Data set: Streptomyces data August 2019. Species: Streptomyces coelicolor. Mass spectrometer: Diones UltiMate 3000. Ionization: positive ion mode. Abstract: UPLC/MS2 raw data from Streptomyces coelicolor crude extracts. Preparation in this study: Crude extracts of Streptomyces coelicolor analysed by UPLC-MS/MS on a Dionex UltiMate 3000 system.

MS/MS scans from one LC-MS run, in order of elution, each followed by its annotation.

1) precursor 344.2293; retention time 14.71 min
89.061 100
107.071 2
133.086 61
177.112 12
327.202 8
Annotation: Best structure, with high confidence: heptaethylene glycol, OCCOCCOCCOCCOCCOCCOCCO (C14H30O8, [M+NH4]+). Confidence 0.96.
Structure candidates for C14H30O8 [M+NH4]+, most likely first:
- heptaethylene glycol, OCCOCCOCCOCCOCCOCCOCCO: 0.96
- none of these: 0.04
Peak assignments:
- 327.202: C14H31O8+ (loss of NH3)
- 177.112: C8H17O4+ (piece *CCOCCOCCOCCO)
- 133.086: C6H13O3+ (piece *CCOCCOCCO)
- 89.061: C4H9O2+ (piece *CCOCCO)

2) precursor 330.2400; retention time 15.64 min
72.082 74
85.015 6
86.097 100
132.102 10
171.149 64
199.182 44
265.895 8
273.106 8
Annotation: Likely formula C16H31N3O4 ([M+H]+, ion C16H32N3O4+). Confidence 0.97.
Peak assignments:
- 199.182: C11H23N2O+
- 171.149: C9H19N2O+
- 132.102: C6H14NO2+
- 86.097: C5H12N+
- 72.082: C4H10N+

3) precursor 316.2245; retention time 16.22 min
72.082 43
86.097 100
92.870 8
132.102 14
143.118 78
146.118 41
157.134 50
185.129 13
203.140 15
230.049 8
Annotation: Likely formula C15H29N3O4 ([M+H]+, ion C15H30N3O4+). Confidence 0.94.
Peak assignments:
- 203.140: C9H19N2O3+
- 185.129: C9H17N2O2+
- 157.134: C8H17N2O+
- 146.118: C7H16NO2+
- 143.118: C7H15N2O+
- 132.102: C6H14NO2+
- 86.097: C5H12N+
- 72.082: C4H10N+

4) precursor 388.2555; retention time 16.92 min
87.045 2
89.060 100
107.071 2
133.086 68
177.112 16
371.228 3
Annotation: Best structure, with high confidence: Octaethylene glycol, OCCOCCOCCOCCOCCOCCOCCOCCO (C16H34O9, [M+NH4]+). Class: Organooxygen compounds. Confidence 0.91.
Structure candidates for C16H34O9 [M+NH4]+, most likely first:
- Octaethylene glycol, OCCOCCOCCOCCOCCOCCOCCOCCO: 0.91
- none of these: 0.09
Peak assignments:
- 177.112: C8H17O4+ (piece *CCOCCOCCOCCO)
- 133.086: C6H13O3+ (piece *CCOCCOCCO)
- 89.060: C4H9O2+ (piece *CCOCCO)

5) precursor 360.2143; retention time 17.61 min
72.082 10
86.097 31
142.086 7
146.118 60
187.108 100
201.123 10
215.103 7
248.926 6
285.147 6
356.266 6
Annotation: Likely formula C16H29N3O6 ([M+H]+, ion C16H30N3O6+). Confidence 0.99.
Peak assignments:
- 285.147: C13H21N2O5+ (loss of C3H9NO)
- 215.103: C9H15N2O4+
- 187.108: C8H15N2O3+
- 146.118: C7H16NO2+
- 86.097: C5H12N+
- 72.082: C4H10N+

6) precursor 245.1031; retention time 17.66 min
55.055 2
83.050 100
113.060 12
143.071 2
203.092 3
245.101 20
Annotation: Composition C11H17O6+; not identified further. Confidence 0.99.
Peak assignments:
- 245.101: C11H17O6+ (precursor)
- 113.060: C6H9O2+
- 83.050: C5H7O+

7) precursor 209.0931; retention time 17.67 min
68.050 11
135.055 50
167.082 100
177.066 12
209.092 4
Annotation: Composition C10H13N2O3+; not identified further. Confidence 0.99.
Structure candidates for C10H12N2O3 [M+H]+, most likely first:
- methyl N-(3-acetamidophenyl)carbamate, COC(=O)Nc1cccc(NC(C)=O)c1: 0.12
- none of these: 0.88
Peak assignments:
- 209.092: C10H13N2O3+ (precursor)
- 177.066: C9H9N2O2+ (loss of CH4O)
- 167.082: C8H11N2O2+ (loss of C2H2O)
- 135.055: C7H7N2O+ (loss of C3H6O2)
- 68.050: C4H6N+

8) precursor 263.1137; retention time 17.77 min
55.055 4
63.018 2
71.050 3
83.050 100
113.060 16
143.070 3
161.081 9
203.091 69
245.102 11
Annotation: Likely formula C11H18O7 ([M+H]+, ion C11H19O7+). Class: Carboxylic acids and derivatives. Confidence 1.00.
Structure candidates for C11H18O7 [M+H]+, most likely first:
- [2,2-bis(acetyloxymethyl)-3-hydroxypropyl] acetate, CC(=O)OCC(CO)(COC(C)=O)COC(C)=O (in silico): 0.16
- none of these: 0.84
Peak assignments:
- 161.081: C7H13O4+
- 113.060: C6H9O2+
- 83.050: C5H7O+

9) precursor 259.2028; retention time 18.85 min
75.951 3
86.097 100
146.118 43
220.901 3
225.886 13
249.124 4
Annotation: Likely formula C13H26N2O3 ([M+H]+, ion C13H27N2O3+). Class: Carboxylic acids and derivatives. Confidence 0.95.
Structure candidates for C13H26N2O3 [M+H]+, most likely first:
- Leu-leu-ome, COC(=O)C(CC(C)C)NC(=O)C(N)CC(C)C: 0.30
- methyl 2-(3-isopentylureido)-3-methylpentanoate, CCC(C)C(NC(=O)NCCC(C)C)C(=O)OC: 0.05
- CCC(C)C(NC(=O)C(N)CC(C)C)C(=O)OC (in silico): 0.04
- none of these: 0.61
Peak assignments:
- 146.118: C7H16NO2+
- 86.097: C5H12N+

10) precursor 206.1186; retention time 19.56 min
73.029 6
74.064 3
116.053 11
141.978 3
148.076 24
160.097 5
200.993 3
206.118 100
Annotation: Composition C12H16NO2+; not identified further. Confidence 0.98.
Peak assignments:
- 206.118: C12H16NO2+ (precursor)
- 148.076: C9H10NO+ (loss of C3H6O)
- 73.029: C3H5O2+

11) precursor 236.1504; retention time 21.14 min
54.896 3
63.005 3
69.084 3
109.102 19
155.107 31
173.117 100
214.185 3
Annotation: Likely formula C10H18O5 ([M+NH4]+, ion C10H22NO5+). Confidence 0.99.
Structure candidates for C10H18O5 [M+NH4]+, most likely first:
- 2-Hydroxydecanedioic acid, O=C(O)CCCCCCCC(O)C(=O)O: 0.12
- none of these: 0.88
Peak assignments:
- 173.117: C9H17O3+ (loss of CH5NO2)
- 155.107: C9H15O2+ (loss of CH7NO3)
- 109.102: C8H13+

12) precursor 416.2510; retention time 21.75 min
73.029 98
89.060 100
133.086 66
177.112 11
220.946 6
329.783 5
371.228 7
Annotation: Likely formula C17H34O10 ([M+NH4]+, ion C17H38NO10+). Class: Carboxylic acids and derivatives. Confidence 0.90.
Structure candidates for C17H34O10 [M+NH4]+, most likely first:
- O=COCCOCCOCCOCCOCCOCCOCCOCCO (in silico): 0.21
- none of these: 0.79
Peak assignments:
- 133.086: C6H13O3+
- 89.060: C4H9O2+
- 73.029: C3H5O2+

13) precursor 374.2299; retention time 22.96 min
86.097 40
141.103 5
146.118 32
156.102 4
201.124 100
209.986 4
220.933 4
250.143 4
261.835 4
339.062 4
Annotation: Likely formula C17H31N3O6 ([M+H]+, ion C17H32N3O6+). Class: Polypeptides. Confidence 0.98.
Peak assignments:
- 201.124: C9H17N2O3+
- 156.102: C8H14NO2+
- 146.118: C7H16NO2+
- 141.103: C7H13N2O+
- 86.097: C5H12N+

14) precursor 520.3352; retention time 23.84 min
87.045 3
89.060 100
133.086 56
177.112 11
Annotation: [M+NH4]+ of undecaethylene glycol (C22H46O12); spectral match. OCCOCCOCCOCCOCCOCCOCCOCCOCCOCCOCCO. Belongs to Organic oxygen compounds > Organooxygen compounds.
Peak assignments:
- 177.112: C8H17O4+ (piece *CCOCCOCCOCCO)
- 133.086: C6H13O3+ (piece *CCOCCOCCO)
- 89.060: C4H9O2+ (piece *CCOCCO)
- 87.045: C4H7O2+

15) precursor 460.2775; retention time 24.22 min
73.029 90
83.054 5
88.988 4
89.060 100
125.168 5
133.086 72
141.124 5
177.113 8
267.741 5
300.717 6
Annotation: Likely formula C19H38O11 ([M+NH4]+, ion C19H42NO11+). Class: Carboxylic acids and derivatives. Confidence 0.95.
Structure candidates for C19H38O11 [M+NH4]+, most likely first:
- O=COCCOCCOCCOCCOCCOCCOCCOCCOCCO (in silico): 0.21
- none of these: 0.79
Peak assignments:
- 177.113: C8H17O4+
- 133.086: C6H13O3+
- 89.060: C4H9O2+
- 88.988: C2HO4+
- 73.029: C3H5O2+

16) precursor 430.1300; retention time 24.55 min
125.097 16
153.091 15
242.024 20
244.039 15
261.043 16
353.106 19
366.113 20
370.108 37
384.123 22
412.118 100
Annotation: Level 4: C18H16FN7O5 | [M+H]+.
Peak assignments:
- 412.118: C18H15FN7O4+ (loss of H2O)
- 384.123: C17H15FN7O3+ (loss of CH2O2)
- 370.108: C16H13FN7O3+ (loss of C2H4O2)
- 366.113: C17H13FN7O2+ (loss of CH2O2 + H2O)
- 125.097: C8H13O+

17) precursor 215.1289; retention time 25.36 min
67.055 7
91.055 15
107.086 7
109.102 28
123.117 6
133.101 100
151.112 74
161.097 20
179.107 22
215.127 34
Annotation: Composition C11H19O4+; not identified further. Confidence 1.00.
Peak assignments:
- 215.127: C11H19O4+ (precursor)
- 179.107: C11H15O2+ (loss of 2 H2O)
- 161.097: C11H13O+ (loss of 3 H2O)
- 151.112: C10H15O+ (loss of CH2O2 + H2O)
- 133.101: C10H13+ (loss of CH6O4)
- 123.117: C9H15+ (loss of C2H4O4)
- 109.102: C8H13+
- 107.086: C8H11+
- 91.055: C7H7+
- 67.055: C5H7+

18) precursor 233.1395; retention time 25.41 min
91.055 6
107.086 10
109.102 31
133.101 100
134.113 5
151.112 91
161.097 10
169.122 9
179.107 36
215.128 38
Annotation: Likely formula C11H20O5 ([M+H]+, ion C11H21O5+). Confidence 0.97.
Structure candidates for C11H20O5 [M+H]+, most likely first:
- 3-hydroxyundecanedioic acid, O=C(O)CCCCCCCC(O)CC(=O)O: 0.45
- none of these: 0.55
Peak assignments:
- 215.128: C11H19O4+ (loss of H2O)
- 179.107: C11H15O2+ (loss of 3 H2O)
- 169.122: C10H17O2+ (loss of CH2O2 + H2O)
- 161.097: C11H13O+ (loss of H8O4)
- 151.112: C10H15O+ (loss of CH6O4)
- 133.101: C10H13+
- 109.102: C8H13+
- 107.086: C8H11+
- 91.055: C7H7+

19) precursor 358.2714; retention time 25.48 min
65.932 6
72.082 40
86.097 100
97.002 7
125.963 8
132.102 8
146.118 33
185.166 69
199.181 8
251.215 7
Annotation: Likely formula C18H35N3O4 ([M+H]+, ion C18H36N3O4+). Class: Polypeptides. Confidence 0.97.
Peak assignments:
- 199.181: C11H23N2O+
- 185.166: C10H21N2O+
- 146.118: C7H16NO2+
- 132.102: C6H14NO2+
- 86.097: C5H12N+
- 72.082: C4H10N+

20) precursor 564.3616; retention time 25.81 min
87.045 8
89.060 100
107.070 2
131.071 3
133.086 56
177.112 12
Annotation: Best structure, with high confidence: dodecaethylene glycol, OCCOCCOCCOCCOCCOCCOCCOCCOCCOCCOCCOCCO (C24H50O13, [M+NH4]+). Class: Organooxygen compounds. Confidence 0.97.
Structure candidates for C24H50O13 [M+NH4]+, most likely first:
- dodecaethylene glycol, OCCOCCOCCOCCOCCOCCOCCOCCOCCOCCOCCOCCO: 0.97
- none of these: 0.03
Peak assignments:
- 133.086: C6H13O3+ (piece *CCOCCOCCO)
- 89.060: C4H9O2+ (piece *CCOCCO)
- 87.045: C4H7O2+
